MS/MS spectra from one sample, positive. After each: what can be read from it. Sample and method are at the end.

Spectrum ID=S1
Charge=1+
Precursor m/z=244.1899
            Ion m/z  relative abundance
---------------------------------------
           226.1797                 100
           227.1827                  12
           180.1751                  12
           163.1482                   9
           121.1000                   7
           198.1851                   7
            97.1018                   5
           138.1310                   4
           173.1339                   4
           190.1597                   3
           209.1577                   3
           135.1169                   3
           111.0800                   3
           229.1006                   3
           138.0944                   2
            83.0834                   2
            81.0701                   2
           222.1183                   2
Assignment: Likely formula C13H25NO3 ([M+H]+, ion C13H26NO3+). RT = 4.2 min.
Ranked candidates for C13H25NO3 [M+H]+: 13-amino-13-oxotridecanoic acid, NC(=O)CCCCCCCCCCCC(=O)O (in silico) (0.21); not listed (0.79)
Assigned peaks: 226.1797 C13H24NO2+ (loss of H2O); 198.1851 C12H24NO+ (loss of CH2O2); 180.1751 C12H22N+ (loss of CH2O2 + H2O); 163.1482 C12H19+ (loss of CH7NO3); 121.1000 C9H13+; 97.1018 C7H13+

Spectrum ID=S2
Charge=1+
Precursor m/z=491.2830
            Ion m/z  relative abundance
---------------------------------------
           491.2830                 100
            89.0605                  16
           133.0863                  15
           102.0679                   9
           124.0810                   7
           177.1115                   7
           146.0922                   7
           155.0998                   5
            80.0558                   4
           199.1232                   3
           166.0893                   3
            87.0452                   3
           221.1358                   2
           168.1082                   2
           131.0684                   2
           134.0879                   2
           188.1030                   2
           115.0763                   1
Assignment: Likely formula C22H44O10 ([M+Na]+, ion C22H44NaO10+). This ion alone may not settle the call. RT = 4.4 min.
Assigned peaks: 491.2830 C22H44NaO10+ (precursor); 89.0605 C4H9O2+

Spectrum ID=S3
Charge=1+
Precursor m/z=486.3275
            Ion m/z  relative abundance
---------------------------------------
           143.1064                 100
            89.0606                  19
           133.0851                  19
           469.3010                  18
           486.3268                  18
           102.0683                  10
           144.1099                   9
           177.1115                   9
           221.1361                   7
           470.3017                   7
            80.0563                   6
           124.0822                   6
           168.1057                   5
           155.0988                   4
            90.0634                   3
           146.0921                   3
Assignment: Likely formula C22H44O10 ([M+NH4]+, ion C22H48NO10+). RT = 4.4 min.
Ranked candidates for C22H44O10 [M+NH4]+: CCCCCC(=O)OCCOCCOCCOCCOCCOCCOCCOCCO (0.45); not listed (0.55)
Assigned peaks: 486.3268 C22H48NO10+ (precursor); 469.3010 C22H45O10+ (loss of NH3); 143.1064 C8H15O2+; 89.0606 C4H9O2+

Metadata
Source: Homo sapiens
Instrument: maXis
Study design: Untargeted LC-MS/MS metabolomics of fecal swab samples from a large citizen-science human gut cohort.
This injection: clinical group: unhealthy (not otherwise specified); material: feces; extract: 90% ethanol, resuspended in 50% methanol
Study: AmericanGut3K dataset
Repository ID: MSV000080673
